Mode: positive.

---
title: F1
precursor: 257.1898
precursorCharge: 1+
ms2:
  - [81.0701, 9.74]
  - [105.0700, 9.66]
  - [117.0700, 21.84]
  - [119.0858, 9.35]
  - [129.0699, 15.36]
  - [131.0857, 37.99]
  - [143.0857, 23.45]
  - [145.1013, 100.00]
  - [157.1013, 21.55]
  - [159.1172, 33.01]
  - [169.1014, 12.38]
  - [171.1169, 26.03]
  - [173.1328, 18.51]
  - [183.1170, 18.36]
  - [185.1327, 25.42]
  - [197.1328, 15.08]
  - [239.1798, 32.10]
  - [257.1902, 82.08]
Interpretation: Ion formula C18H25O+; adduct and structure open. Retention time: 10.9 min.
Peak formulas, by exact mass: m/z 81.0701 C6H9+ | m/z 105.0700 C8H9+ | m/z 117.0700 C9H9+ | m/z 119.0858 C9H11+ | m/z 129.0699 C10H9+ | m/z 131.0857 C10H11+ | m/z 143.0857 C11H11+ | m/z 145.1013 C11H13+ | m/z 157.1013 C12H13+ | m/z 159.1172 C12H15+ | m/z 169.1014 C13H13+ | m/z 171.1169 C13H15+ | m/z 173.1328 C13H17+ | m/z 183.1170 C14H15+ | m/z 185.1327 C14H17+ | m/z 197.1328 C15H17+ | m/z 239.1798 C18H23+ | m/z 257.1902 C18H25O+ (precursor)

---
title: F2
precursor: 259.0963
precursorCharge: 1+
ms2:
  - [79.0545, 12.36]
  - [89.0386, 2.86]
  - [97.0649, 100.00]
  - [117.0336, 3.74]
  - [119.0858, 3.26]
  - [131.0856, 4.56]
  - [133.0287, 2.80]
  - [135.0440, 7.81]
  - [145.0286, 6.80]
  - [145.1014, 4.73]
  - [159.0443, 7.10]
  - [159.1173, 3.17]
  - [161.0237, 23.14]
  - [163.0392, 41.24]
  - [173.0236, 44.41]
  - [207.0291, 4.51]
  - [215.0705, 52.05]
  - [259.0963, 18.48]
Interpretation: Ion formula C15H15O4+; adduct and structure open. Retention time: 10.7 min.
Peak formulas, by exact mass: m/z 79.0545 C6H7+ | m/z 97.0649 C6H9O+ | m/z 131.0856 C10H11+ | m/z 135.0440 C8H7O2+ | m/z 145.0286 C9H5O2+ | m/z 145.1014 C11H13+ | m/z 159.0443 C10H7O2+ | m/z 161.0237 C9H5O3+ | m/z 163.0392 C9H7O3+ | m/z 215.0705 C13H11O3+ | m/z 259.0963 C15H15O4+ (precursor)

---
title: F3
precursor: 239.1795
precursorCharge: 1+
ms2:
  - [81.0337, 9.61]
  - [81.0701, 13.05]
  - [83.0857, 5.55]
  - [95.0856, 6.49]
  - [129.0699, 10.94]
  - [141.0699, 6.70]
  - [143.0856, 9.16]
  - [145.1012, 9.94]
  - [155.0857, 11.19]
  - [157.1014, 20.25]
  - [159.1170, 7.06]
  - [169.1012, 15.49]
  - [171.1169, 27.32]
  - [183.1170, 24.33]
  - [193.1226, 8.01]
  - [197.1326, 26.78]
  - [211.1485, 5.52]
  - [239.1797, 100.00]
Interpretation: Ion formula C18H23+; adduct and structure open. Retention time: 10.8 min.
Peak formulas, by exact mass: m/z 81.0701 C6H9+ | m/z 83.0857 C6H11+ | m/z 95.0856 C7H11+ | m/z 129.0699 C10H9+ | m/z 141.0699 C11H9+ | m/z 143.0856 C11H11+ | m/z 145.1012 C11H13+ | m/z 155.0857 C12H11+ | m/z 157.1014 C12H13+ | m/z 159.1170 C12H15+ | m/z 169.1012 C13H13+ | m/z 171.1169 C13H15+ | m/z 183.1170 C14H15+ | m/z 197.1326 C15H17+ | m/z 211.1485 C16H19+ | m/z 239.1797 C18H23+ (precursor)

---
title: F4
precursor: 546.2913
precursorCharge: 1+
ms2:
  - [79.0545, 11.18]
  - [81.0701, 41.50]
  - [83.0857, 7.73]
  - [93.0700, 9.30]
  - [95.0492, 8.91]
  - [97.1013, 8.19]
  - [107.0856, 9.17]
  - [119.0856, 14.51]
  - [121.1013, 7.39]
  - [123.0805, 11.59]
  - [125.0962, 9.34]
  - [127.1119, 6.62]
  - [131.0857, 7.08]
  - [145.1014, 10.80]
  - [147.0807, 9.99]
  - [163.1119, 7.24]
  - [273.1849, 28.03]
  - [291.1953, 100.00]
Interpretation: Ion C26H44NO11+, likely [M+NH4]+ of C26H40O11; structure open. Retention time: 10.8 min.
Peak formulas, by exact mass: m/z 79.0545 C6H7+ | m/z 81.0701 C6H9+ | m/z 83.0857 C6H11+ | m/z 93.0700 C7H9+ | m/z 95.0492 C6H7O+ | m/z 97.1013 C7H13+ | m/z 107.0856 C8H11+ | m/z 119.0856 C9H11+ | m/z 123.0805 C8H11O+ | m/z 125.0962 C8H13O+ | m/z 127.1119 C8H15O+ | m/z 131.0857 C10H11+ | m/z 145.1014 C11H13+ | m/z 147.0807 C10H11O+ | m/z 163.1119 C11H15O+ | m/z 273.1849 C18H25O2+ | m/z 291.1953 C18H27O3+

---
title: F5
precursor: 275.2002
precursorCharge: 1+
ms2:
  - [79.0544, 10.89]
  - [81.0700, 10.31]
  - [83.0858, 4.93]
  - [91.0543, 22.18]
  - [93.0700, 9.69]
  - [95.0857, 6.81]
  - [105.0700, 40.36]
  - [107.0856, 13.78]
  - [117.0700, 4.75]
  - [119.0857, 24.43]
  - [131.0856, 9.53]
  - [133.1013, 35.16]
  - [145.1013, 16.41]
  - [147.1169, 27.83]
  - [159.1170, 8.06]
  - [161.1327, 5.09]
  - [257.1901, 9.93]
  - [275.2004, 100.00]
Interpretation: Ion formula C18H27O2+; adduct and structure open. Likely class: Fatty Acyls. Retention time: 10.7 min.
Peak formulas, by exact mass: m/z 79.0544 C6H7+ | m/z 81.0700 C6H9+ | m/z 83.0858 C6H11+ | m/z 91.0543 C7H7+ | m/z 93.0700 C7H9+ | m/z 95.0857 C7H11+ | m/z 105.0700 C8H9+ | m/z 107.0856 C8H11+ | m/z 117.0700 C9H9+ | m/z 119.0857 C9H11+ | m/z 131.0856 C10H11+ | m/z 133.1013 C10H13+ | m/z 145.1013 C11H13+ | m/z 147.1169 C11H15+ | m/z 159.1170 C12H15+ | m/z 161.1327 C12H17+ | m/z 257.1901 C18H25O+ | m/z 275.2004 C18H27O2+ (precursor)

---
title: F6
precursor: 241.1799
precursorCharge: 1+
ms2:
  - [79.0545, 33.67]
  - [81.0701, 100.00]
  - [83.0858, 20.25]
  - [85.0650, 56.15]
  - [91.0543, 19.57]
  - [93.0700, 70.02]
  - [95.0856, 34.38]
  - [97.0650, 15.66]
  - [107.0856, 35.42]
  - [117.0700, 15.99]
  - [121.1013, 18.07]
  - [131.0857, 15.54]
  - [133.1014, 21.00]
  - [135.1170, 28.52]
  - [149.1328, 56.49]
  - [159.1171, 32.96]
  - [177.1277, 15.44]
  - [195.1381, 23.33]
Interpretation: Ion formula C14H25O3+; adduct and structure open. Retention time: 10.8 min.
Peak formulas, by exact mass: m/z 79.0545 C6H7+ | m/z 81.0701 C6H9+ | m/z 83.0858 C6H11+ | m/z 85.0650 C5H9O+ | m/z 91.0543 C7H7+ | m/z 93.0700 C7H9+ | m/z 95.0856 C7H11+ | m/z 97.0650 C6H9O+ | m/z 107.0856 C8H11+ | m/z 117.0700 C9H9+ | m/z 131.0857 C10H11+ | m/z 135.1170 C10H15+ | m/z 149.1328 C11H17+ | m/z 159.1171 C12H15+ | m/z 177.1277 C12H17O+ | m/z 195.1381 C12H19O2+

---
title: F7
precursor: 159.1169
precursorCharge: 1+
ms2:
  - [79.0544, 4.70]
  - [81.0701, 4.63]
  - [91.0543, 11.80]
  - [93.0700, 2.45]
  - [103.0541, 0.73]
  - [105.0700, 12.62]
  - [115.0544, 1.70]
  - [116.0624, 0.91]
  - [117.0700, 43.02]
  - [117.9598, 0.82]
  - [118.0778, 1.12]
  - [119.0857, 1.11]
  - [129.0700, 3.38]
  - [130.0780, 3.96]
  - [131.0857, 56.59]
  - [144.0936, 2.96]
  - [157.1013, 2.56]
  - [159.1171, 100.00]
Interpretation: Ion formula C12H15+; adduct and structure open. Retention time: 10.8 min.
Peak formulas, by exact mass: m/z 79.0544 C6H7+ | m/z 81.0701 C6H9+ | m/z 91.0543 C7H7+ | m/z 93.0700 C7H9+ | m/z 105.0700 C8H9+ | m/z 117.0700 C9H9+ | m/z 129.0700 C10H9+ | m/z 131.0857 C10H11+ | m/z 159.1171 C12H15+ (precursor)

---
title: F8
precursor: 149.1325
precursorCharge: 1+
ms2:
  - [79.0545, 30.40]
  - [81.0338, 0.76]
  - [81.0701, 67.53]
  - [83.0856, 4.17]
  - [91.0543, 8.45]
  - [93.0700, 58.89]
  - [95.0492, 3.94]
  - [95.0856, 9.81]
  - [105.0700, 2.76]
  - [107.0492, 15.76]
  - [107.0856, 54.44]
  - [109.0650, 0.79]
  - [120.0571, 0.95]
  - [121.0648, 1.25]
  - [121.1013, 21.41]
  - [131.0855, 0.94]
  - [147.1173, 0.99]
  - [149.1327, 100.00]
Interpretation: Ion formula C11H17+; adduct and structure open. Retention time: 10.8 min.
Peak formulas, by exact mass: m/z 79.0545 C6H7+ | m/z 81.0701 C6H9+ | m/z 83.0856 C6H11+ | m/z 91.0543 C7H7+ | m/z 93.0700 C7H9+ | m/z 95.0856 C7H11+ | m/z 105.0700 C8H9+ | m/z 107.0856 C8H11+ | m/z 149.1327 C11H17+ (precursor)

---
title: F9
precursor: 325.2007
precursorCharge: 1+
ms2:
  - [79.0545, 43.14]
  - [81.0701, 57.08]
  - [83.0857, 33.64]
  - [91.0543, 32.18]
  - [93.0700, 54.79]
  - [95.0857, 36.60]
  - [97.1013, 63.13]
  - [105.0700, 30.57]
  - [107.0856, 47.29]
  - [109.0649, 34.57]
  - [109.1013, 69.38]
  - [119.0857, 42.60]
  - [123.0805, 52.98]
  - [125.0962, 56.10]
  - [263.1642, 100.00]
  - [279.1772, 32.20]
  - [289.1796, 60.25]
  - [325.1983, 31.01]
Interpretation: Best ion formula, uncertain: C18H29O5+. Retention time: 10.9 min.
Peak formulas, by exact mass: m/z 79.0545 C6H7+ | m/z 81.0701 C6H9+ | m/z 83.0857 C6H11+ | m/z 91.0543 C7H7+ | m/z 93.0700 C7H9+ | m/z 95.0857 C7H11+ | m/z 97.1013 C7H13+ | m/z 105.0700 C8H9+ | m/z 107.0856 C8H11+ | m/z 109.0649 C7H9O+ | m/z 109.1013 C8H13+ | m/z 119.0857 C9H11+ | m/z 123.0805 C8H11O+ | m/z 125.0962 C8H13O+ | m/z 263.1642 C16H23O3+ | m/z 289.1796 C18H25O3+ | m/z 325.1983 C18H29O5+ (precursor)

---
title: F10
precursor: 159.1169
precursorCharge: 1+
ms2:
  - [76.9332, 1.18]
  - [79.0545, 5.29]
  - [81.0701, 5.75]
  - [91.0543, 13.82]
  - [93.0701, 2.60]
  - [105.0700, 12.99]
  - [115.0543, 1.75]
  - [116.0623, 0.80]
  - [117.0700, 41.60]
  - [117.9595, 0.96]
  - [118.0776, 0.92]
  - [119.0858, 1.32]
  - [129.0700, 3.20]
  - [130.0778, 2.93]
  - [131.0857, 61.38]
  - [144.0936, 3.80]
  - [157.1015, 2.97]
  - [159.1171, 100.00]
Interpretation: Ion formula C12H15+; adduct and structure open. Retention time: 10.7 min.
Peak formulas, by exact mass: m/z 79.0545 C6H7+ | m/z 81.0701 C6H9+ | m/z 91.0543 C7H7+ | m/z 93.0701 C7H9+ | m/z 105.0700 C8H9+ | m/z 117.0700 C9H9+ | m/z 129.0700 C10H9+ | m/z 131.0857 C10H11+ | m/z 159.1171 C12H15+ (precursor)

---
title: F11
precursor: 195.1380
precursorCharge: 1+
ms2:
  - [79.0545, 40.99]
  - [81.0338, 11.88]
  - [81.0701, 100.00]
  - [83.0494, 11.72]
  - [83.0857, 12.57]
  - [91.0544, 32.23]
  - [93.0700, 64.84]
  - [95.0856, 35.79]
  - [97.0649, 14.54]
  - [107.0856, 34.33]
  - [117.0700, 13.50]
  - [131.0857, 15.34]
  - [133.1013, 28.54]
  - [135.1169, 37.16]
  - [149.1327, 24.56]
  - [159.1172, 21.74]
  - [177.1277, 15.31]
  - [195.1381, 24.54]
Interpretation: Ion formula C12H19O2+; adduct and structure open. May be an in-source fragment. Retention time: 10.8 min.
Peak formulas, by exact mass: m/z 79.0545 C6H7+ | m/z 81.0338 C5H5O+ | m/z 81.0701 C6H9+ | m/z 83.0494 C5H7O+ | m/z 83.0857 C6H11+ | m/z 91.0544 C7H7+ | m/z 93.0700 C7H9+ | m/z 95.0856 C7H11+ | m/z 97.0649 C6H9O+ | m/z 107.0856 C8H11+ | m/z 117.0700 C9H9+ | m/z 131.0857 C10H11+ | m/z 133.1013 C10H13+ | m/z 135.1169 C10H15+ | m/z 149.1327 C11H17+ | m/z 159.1172 C12H15+ | m/z 177.1277 C12H17O+ | m/z 195.1381 C12H19O2+ (precursor)

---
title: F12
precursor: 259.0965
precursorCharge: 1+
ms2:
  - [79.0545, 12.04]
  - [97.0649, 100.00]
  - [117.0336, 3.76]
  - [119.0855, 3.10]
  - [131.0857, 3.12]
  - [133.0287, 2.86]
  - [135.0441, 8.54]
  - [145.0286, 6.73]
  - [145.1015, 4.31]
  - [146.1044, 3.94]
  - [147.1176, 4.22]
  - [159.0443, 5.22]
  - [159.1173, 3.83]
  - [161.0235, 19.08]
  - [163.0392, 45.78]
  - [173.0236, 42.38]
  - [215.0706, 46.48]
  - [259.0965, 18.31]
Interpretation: Ion formula C15H15O4+; adduct and structure open. Retention time: 10.9 min.
Peak formulas, by exact mass: m/z 79.0545 C6H7+ | m/z 97.0649 C6H9O+ | m/z 135.0441 C8H7O2+ | m/z 145.0286 C9H5O2+ | m/z 145.1015 C11H13+ | m/z 159.0443 C10H7O2+ | m/z 161.0235 C9H5O3+ | m/z 163.0392 C9H7O3+ | m/z 215.0706 C13H11O3+ | m/z 259.0965 C15H15O4+ (precursor)

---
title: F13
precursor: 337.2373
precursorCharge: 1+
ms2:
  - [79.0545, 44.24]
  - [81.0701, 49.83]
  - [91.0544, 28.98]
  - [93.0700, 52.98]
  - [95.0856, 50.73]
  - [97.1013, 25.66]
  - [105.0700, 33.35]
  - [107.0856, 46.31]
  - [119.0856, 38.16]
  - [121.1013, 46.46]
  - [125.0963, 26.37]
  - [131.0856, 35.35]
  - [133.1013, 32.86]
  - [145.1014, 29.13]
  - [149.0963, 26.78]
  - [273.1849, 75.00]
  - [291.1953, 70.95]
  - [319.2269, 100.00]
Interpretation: Ion formula C20H33O4+; adduct and structure open. Retention time: 10.7 min.
Peak formulas, by exact mass: m/z 79.0545 C6H7+ | m/z 81.0701 C6H9+ | m/z 91.0544 C7H7+ | m/z 93.0700 C7H9+ | m/z 95.0856 C7H11+ | m/z 97.1013 C7H13+ | m/z 105.0700 C8H9+ | m/z 107.0856 C8H11+ | m/z 119.0856 C9H11+ | m/z 125.0963 C8H13O+ | m/z 131.0856 C10H11+ | m/z 133.1013 C10H13+ | m/z 145.1014 C11H13+ | m/z 149.0963 C10H13O+ | m/z 273.1849 C18H25O2+ | m/z 291.1953 C18H27O3+ | m/z 319.2269 C20H31O3+

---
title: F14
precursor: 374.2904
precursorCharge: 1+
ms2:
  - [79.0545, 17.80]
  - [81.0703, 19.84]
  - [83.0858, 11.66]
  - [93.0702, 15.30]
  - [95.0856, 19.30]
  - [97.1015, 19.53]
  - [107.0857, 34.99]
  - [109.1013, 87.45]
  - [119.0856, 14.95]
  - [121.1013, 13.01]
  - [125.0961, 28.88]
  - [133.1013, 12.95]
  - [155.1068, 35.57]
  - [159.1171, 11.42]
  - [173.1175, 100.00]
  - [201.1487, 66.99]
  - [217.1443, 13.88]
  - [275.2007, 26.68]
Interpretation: Ion C20H40NO5+, likely [M+NH4]+ of C20H36O5; structure open. Retention time: 10.8 min.
Peak formulas, by exact mass: m/z 79.0545 C6H7+ | m/z 81.0703 C6H9+ | m/z 83.0858 C6H11+ | m/z 93.0702 C7H9+ | m/z 95.0856 C7H11+ | m/z 97.1015 C7H13+ | m/z 107.0857 C8H11+ | m/z 109.1013 C8H13+ | m/z 119.0856 C9H11+ | m/z 125.0961 C8H13O+ | m/z 133.1013 C10H13+ | m/z 155.1068 C9H15O2+ | m/z 159.1171 C12H15+ | m/z 173.1175 C9H17O3+ | m/z 201.1487 C11H21O3+ | m/z 217.1443 C11H21O4+ | m/z 275.2007 C18H27O2+

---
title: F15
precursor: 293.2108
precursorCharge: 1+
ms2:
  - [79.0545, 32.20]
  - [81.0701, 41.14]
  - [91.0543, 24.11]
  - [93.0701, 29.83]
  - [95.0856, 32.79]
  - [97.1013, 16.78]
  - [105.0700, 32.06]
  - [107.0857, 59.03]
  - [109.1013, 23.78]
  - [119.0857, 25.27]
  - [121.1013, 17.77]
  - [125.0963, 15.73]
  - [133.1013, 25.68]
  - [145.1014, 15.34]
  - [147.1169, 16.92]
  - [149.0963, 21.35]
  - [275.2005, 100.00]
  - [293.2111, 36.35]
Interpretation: Ion formula C18H29O3+; adduct and structure open. Retention time: 10.8 min.
Peak formulas, by exact mass: m/z 79.0545 C6H7+ | m/z 81.0701 C6H9+ | m/z 91.0543 C7H7+ | m/z 93.0701 C7H9+ | m/z 95.0856 C7H11+ | m/z 97.1013 C7H13+ | m/z 105.0700 C8H9+ | m/z 107.0857 C8H11+ | m/z 109.1013 C8H13+ | m/z 119.0857 C9H11+ | m/z 125.0963 C8H13O+ | m/z 133.1013 C10H13+ | m/z 145.1014 C11H13+ | m/z 147.1169 C11H15+ | m/z 149.0963 C10H13O+ | m/z 275.2005 C18H27O2+ | m/z 293.2111 C18H29O3+ (precursor)

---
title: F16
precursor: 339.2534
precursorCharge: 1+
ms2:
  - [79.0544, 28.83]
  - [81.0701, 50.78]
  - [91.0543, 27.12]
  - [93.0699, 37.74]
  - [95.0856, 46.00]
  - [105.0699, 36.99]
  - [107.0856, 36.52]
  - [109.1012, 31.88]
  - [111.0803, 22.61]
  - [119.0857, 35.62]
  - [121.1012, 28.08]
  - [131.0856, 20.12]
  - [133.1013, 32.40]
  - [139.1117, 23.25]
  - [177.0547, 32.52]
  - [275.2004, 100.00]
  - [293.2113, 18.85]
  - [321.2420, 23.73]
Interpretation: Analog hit: FA 18:2;O3 | [M+H-H2O]+ | delta +28.0313 | +C2H4. 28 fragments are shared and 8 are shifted. Ion formula C20H35O4+. Reads as C2H4 more (chain two carbons longer, or two methyls). Treat the relationship as a lead only. Retention time: 10.7 min.
Peak formulas, by exact mass: m/z 79.0544 C6H7+ | m/z 81.0701 C6H9+ | m/z 91.0543 C7H7+ | m/z 93.0699 C7H9+ | m/z 95.0856 C7H11+ | m/z 105.0699 C8H9+ | m/z 107.0856 C8H11+ | m/z 109.1012 C8H13+ | m/z 111.0803 C7H11O+ | m/z 119.0857 C9H11+ | m/z 131.0856 C10H11+ | m/z 133.1013 C10H13+ | m/z 139.1117 C9H15O+ | m/z 275.2004 C18H27O2+ | m/z 293.2113 C18H29O3+ | m/z 321.2420 C20H33O3+

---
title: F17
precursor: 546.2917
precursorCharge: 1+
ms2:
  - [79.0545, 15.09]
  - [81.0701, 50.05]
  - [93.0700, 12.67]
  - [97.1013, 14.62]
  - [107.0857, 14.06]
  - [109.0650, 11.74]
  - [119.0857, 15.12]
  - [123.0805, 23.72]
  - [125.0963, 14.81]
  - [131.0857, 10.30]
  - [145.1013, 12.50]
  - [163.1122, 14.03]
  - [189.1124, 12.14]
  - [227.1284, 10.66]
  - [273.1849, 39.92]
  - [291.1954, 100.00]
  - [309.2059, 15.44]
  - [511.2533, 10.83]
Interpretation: Ion C26H44NO11+, likely [M+NH4]+ of C26H40O11; structure open. Retention time: 10.9 min.
Peak formulas, by exact mass: m/z 79.0545 C6H7+ | m/z 81.0701 C6H9+ | m/z 93.0700 C7H9+ | m/z 97.1013 C7H13+ | m/z 107.0857 C8H11+ | m/z 109.0650 C7H9O+ | m/z 119.0857 C9H11+ | m/z 123.0805 C8H11O+ | m/z 125.0963 C8H13O+ | m/z 131.0857 C10H11+ | m/z 145.1013 C11H13+ | m/z 163.1122 C11H15O+ | m/z 189.1124 C9H17O4+ | m/z 227.1284 C12H19O4+ | m/z 273.1849 C18H25O2+ | m/z 291.1954 C18H27O3+ | m/z 309.2059 C18H29O4+ | m/z 511.2533 C26H39O10+

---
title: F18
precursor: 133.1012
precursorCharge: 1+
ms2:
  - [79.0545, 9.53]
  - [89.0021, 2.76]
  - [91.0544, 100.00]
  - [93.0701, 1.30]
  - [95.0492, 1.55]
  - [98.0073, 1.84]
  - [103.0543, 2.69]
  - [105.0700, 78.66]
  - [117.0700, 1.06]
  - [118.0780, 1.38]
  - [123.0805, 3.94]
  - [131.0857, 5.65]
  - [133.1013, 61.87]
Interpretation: Ion formula C10H13+; adduct and structure open. Retention time: 10.9 min.
Peak formulas, by exact mass: m/z 79.0545 C6H7+ | m/z 91.0544 C7H7+ | m/z 105.0700 C8H9+ | m/z 133.1013 C10H13+ (precursor)

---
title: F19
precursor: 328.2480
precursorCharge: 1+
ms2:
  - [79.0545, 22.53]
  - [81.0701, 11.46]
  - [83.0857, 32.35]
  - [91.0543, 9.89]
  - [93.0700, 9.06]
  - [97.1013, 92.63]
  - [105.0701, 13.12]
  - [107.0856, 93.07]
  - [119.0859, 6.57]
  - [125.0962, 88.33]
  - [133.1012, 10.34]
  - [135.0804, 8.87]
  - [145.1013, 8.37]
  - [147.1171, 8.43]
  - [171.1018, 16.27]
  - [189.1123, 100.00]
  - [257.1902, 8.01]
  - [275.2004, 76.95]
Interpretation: Ion formula C18H34NO4+; adduct and structure open. Retention time: 10.7 min.
Peak formulas, by exact mass: m/z 79.0545 C6H7+ | m/z 81.0701 C6H9+ | m/z 83.0857 C6H11+ | m/z 91.0543 C7H7+ | m/z 93.0700 C7H9+ | m/z 97.1013 C7H13+ | m/z 105.0701 C8H9+ | m/z 107.0856 C8H11+ | m/z 119.0859 C9H11+ | m/z 125.0962 C8H13O+ | m/z 133.1012 C10H13+ | m/z 135.0804 C9H11O+ | m/z 145.1013 C11H13+ | m/z 147.1171 C11H15+ | m/z 171.1018 C9H15O3+ | m/z 189.1123 C9H17O4+ | m/z 257.1902 C18H25O+ | m/z 275.2004 C18H27O2+

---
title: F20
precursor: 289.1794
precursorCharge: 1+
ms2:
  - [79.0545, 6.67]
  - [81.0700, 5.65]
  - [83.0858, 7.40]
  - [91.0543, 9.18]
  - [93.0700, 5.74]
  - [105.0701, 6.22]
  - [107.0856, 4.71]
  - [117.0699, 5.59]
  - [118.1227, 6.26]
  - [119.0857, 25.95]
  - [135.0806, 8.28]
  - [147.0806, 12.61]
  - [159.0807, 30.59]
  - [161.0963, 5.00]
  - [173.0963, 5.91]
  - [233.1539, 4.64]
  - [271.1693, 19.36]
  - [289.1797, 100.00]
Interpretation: Ion formula C18H25O3+; adduct and structure open. Retention time: 10.8 min.
Peak formulas, by exact mass: m/z 79.0545 C6H7+ | m/z 81.0700 C6H9+ | m/z 83.0858 C6H11+ | m/z 91.0543 C7H7+ | m/z 93.0700 C7H9+ | m/z 105.0701 C8H9+ | m/z 107.0856 C8H11+ | m/z 117.0699 C9H9+ | m/z 119.0857 C9H11+ | m/z 135.0806 C9H11O+ | m/z 147.0806 C10H11O+ | m/z 159.0807 C11H11O+ | m/z 161.0963 C11H13O+ | m/z 173.0963 C12H13O+ | m/z 233.1539 C15H21O2+ | m/z 271.1693 C18H23O2+ | m/z 289.1797 C18H25O3+ (precursor)

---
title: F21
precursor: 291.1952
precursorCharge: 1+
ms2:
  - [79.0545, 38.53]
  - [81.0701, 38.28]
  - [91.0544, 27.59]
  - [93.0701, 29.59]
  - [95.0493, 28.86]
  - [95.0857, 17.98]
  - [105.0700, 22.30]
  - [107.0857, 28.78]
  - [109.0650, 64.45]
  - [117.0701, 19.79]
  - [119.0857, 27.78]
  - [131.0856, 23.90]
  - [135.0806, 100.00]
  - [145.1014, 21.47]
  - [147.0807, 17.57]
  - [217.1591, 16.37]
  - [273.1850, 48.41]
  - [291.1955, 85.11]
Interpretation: Ion formula C18H27O3+; adduct and structure open. Retention time: 10.9 min.
Peak formulas, by exact mass: m/z 79.0545 C6H7+ | m/z 81.0701 C6H9+ | m/z 91.0544 C7H7+ | m/z 93.0701 C7H9+ | m/z 95.0493 C6H7O+ | m/z 95.0857 C7H11+ | m/z 105.0700 C8H9+ | m/z 107.0857 C8H11+ | m/z 109.0650 C7H9O+ | m/z 117.0701 C9H9+ | m/z 119.0857 C9H11+ | m/z 131.0856 C10H11+ | m/z 135.0806 C9H11O+ | m/z 145.1014 C11H13+ | m/z 147.0807 C10H11O+ | m/z 217.1591 C15H21O+ | m/z 273.1850 C18H25O2+ | m/z 291.1955 C18H27O3+ (precursor)

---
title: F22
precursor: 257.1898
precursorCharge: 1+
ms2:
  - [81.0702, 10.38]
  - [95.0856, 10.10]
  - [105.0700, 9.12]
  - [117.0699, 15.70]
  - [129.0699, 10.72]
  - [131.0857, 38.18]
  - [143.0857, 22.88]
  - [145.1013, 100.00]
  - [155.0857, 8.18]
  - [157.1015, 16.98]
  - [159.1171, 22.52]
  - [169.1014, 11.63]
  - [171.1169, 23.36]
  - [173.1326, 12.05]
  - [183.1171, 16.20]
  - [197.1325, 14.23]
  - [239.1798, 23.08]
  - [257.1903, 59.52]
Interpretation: Ion formula C18H25O+; adduct and structure open. Retention time: 10.8 min.
Peak formulas, by exact mass: m/z 81.0702 C6H9+ | m/z 95.0856 C7H11+ | m/z 105.0700 C8H9+ | m/z 117.0699 C9H9+ | m/z 129.0699 C10H9+ | m/z 131.0857 C10H11+ | m/z 143.0857 C11H11+ | m/z 145.1013 C11H13+ | m/z 155.0857 C12H11+ | m/z 157.1015 C12H13+ | m/z 159.1171 C12H15+ | m/z 169.1014 C13H13+ | m/z 171.1169 C13H15+ | m/z 173.1326 C13H17+ | m/z 183.1171 C14H15+ | m/z 197.1325 C15H17+ | m/z 239.1798 C18H23+ | m/z 257.1903 C18H25O+ (precursor)

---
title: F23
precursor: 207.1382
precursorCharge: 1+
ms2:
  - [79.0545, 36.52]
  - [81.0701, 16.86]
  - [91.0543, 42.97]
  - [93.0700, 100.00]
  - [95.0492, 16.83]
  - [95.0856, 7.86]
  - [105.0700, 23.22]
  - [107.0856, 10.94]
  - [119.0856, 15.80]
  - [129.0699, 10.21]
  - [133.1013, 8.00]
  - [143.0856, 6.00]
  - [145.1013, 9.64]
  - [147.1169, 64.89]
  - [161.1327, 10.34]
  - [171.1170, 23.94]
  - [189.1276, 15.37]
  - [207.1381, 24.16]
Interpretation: Ion formula C13H19O2+; adduct and structure open. Retention time: 10.8 min.
Peak formulas, by exact mass: m/z 79.0545 C6H7+ | m/z 81.0701 C6H9+ | m/z 91.0543 C7H7+ | m/z 93.0700 C7H9+ | m/z 95.0492 C6H7O+ | m/z 95.0856 C7H11+ | m/z 105.0700 C8H9+ | m/z 107.0856 C8H11+ | m/z 119.0856 C9H11+ | m/z 129.0699 C10H9+ | m/z 133.1013 C10H13+ | m/z 143.0856 C11H11+ | m/z 145.1013 C11H13+ | m/z 147.1169 C11H15+ | m/z 161.1327 C12H17+ | m/z 171.1170 C13H15+ | m/z 189.1276 C13H17O+ | m/z 207.1381 C13H19O2+ (precursor)

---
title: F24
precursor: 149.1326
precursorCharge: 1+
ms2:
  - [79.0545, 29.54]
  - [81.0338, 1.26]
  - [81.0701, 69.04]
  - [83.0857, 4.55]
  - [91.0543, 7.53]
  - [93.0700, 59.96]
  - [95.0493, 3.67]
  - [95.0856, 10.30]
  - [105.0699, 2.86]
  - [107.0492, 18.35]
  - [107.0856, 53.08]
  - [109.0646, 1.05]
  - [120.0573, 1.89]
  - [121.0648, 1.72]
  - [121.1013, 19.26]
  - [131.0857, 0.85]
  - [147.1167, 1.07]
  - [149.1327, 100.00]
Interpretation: Ion formula C11H17+; adduct and structure open. Retention time: 10.7 min.
Peak formulas, by exact mass: m/z 79.0545 C6H7+ | m/z 81.0701 C6H9+ | m/z 83.0857 C6H11+ | m/z 91.0543 C7H7+ | m/z 93.0700 C7H9+ | m/z 95.0856 C7H11+ | m/z 105.0699 C8H9+ | m/z 107.0856 C8H11+ | m/z 149.1327 C11H17+ (precursor)

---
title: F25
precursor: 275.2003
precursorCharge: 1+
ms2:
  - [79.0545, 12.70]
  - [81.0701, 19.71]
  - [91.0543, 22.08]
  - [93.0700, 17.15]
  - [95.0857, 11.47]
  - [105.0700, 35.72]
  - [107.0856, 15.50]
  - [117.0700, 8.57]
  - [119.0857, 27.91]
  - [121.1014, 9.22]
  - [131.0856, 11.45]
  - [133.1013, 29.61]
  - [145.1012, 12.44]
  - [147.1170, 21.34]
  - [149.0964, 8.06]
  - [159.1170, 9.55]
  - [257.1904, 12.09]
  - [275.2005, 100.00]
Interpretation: Ion formula C18H27O2+; adduct and structure open. Retention time: 10.9 min.
Peak formulas, by exact mass: m/z 79.0545 C6H7+ | m/z 81.0701 C6H9+ | m/z 91.0543 C7H7+ | m/z 93.0700 C7H9+ | m/z 95.0857 C7H11+ | m/z 105.0700 C8H9+ | m/z 107.0856 C8H11+ | m/z 117.0700 C9H9+ | m/z 119.0857 C9H11+ | m/z 131.0856 C10H11+ | m/z 133.1013 C10H13+ | m/z 145.1012 C11H13+ | m/z 147.1170 C11H15+ | m/z 149.0964 C10H13O+ | m/z 159.1170 C12H15+ | m/z 257.1904 C18H25O+ | m/z 275.2005 C18H27O2+ (precursor)

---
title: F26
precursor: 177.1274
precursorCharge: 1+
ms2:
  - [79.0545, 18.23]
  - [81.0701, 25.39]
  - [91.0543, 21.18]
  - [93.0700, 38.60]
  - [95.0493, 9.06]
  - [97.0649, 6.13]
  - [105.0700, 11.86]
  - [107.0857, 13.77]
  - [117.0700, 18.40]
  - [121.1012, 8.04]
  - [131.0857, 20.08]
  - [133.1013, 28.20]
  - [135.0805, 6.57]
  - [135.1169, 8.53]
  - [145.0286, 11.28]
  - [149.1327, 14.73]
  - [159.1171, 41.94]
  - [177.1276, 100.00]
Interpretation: Ion formula C12H17O+; adduct and structure open. Retention time: 10.8 min.
Peak formulas, by exact mass: m/z 79.0545 C6H7+ | m/z 81.0701 C6H9+ | m/z 91.0543 C7H7+ | m/z 93.0700 C7H9+ | m/z 95.0493 C6H7O+ | m/z 97.0649 C6H9O+ | m/z 105.0700 C8H9+ | m/z 107.0857 C8H11+ | m/z 117.0700 C9H9+ | m/z 131.0857 C10H11+ | m/z 133.1013 C10H13+ | m/z 135.0805 C9H11O+ | m/z 135.1169 C10H15+ | m/z 149.1327 C11H17+ | m/z 159.1171 C12H15+ | m/z 177.1276 C12H17O+ (precursor)

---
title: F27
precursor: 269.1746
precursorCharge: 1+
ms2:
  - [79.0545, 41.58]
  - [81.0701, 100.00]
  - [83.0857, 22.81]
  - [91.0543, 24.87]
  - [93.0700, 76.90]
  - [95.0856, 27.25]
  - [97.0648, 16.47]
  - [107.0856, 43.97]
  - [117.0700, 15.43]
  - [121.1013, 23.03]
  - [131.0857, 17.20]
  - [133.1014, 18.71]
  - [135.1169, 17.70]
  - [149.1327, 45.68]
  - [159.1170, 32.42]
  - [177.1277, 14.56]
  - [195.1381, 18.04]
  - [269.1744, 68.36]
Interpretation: Ion formula C15H25O4+; adduct and structure open. Retention time: 10.8 min.
Peak formulas, by exact mass: m/z 79.0545 C6H7+ | m/z 81.0701 C6H9+ | m/z 83.0857 C6H11+ | m/z 91.0543 C7H7+ | m/z 93.0700 C7H9+ | m/z 95.0856 C7H11+ | m/z 97.0648 C6H9O+ | m/z 107.0856 C8H11+ | m/z 117.0700 C9H9+ | m/z 131.0857 C10H11+ | m/z 133.1014 C10H13+ | m/z 135.1169 C10H15+ | m/z 149.1327 C11H17+ | m/z 159.1170 C12H15+ | m/z 177.1277 C12H17O+ | m/z 195.1381 C12H19O2+ | m/z 269.1744 C15H25O4+ (precursor)

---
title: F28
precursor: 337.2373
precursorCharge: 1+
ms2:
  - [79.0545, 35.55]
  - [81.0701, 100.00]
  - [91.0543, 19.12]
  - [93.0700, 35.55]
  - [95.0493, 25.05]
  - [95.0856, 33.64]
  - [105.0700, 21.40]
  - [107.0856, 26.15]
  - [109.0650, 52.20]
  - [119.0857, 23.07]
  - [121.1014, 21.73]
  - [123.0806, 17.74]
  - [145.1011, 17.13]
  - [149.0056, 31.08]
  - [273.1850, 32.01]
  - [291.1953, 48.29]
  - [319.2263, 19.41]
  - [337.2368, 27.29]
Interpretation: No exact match. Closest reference: FA 18:3;O2 ([M+H-H2O]+ 293.2111), shifted by +44.0262 (+C2H4O). 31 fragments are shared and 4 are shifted. That gives C20H33O4+. The formula is firmer than the structure. Retention time: 10.9 min.
Peak formulas, by exact mass: m/z 79.0545 C6H7+ | m/z 81.0701 C6H9+ | m/z 91.0543 C7H7+ | m/z 93.0700 C7H9+ | m/z 95.0493 C6H7O+ | m/z 95.0856 C7H11+ | m/z 105.0700 C8H9+ | m/z 107.0856 C8H11+ | m/z 109.0650 C7H9O+ | m/z 119.0857 C9H11+ | m/z 123.0806 C8H11O+ | m/z 145.1011 C11H13+ | m/z 319.2263 C20H31O3+ | m/z 337.2368 C20H33O4+ (precursor)

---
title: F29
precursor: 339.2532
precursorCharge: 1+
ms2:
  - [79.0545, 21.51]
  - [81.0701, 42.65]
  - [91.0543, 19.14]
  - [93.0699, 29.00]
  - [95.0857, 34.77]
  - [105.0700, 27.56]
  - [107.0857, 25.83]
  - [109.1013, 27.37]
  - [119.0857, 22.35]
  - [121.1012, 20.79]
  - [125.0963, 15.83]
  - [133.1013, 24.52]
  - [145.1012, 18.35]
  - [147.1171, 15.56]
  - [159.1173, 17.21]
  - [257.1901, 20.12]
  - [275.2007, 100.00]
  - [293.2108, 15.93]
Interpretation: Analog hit: FA 18:2;O3 | [M+H-H2O]+ | delta +28.0313 | +C2H4. (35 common, 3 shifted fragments) Ion formula C20H35O4+. Suggests C2H4 more (chain two carbons longer, or two methyls). The formula is firmer than the structure. Retention time: 10.8 min.
Peak formulas, by exact mass: m/z 79.0545 C6H7+ | m/z 81.0701 C6H9+ | m/z 91.0543 C7H7+ | m/z 93.0699 C7H9+ | m/z 95.0857 C7H11+ | m/z 105.0700 C8H9+ | m/z 107.0857 C8H11+ | m/z 109.1013 C8H13+ | m/z 119.0857 C9H11+ | m/z 125.0963 C8H13O+ | m/z 133.1013 C10H13+ | m/z 145.1012 C11H13+ | m/z 147.1171 C11H15+ | m/z 159.1173 C12H15+ | m/z 257.1901 C18H25O+ | m/z 275.2007 C18H27O2+ | m/z 293.2108 C18H29O3+

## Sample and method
Organism listed for the study: Solanum lycopersicum
Instrument: Q Exactive
Method: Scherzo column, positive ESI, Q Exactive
Extract: methanol-water (1:1)
Data set: Tomato Endophyte Positive Mode
Keywords: Tomato, Endophyte
Repository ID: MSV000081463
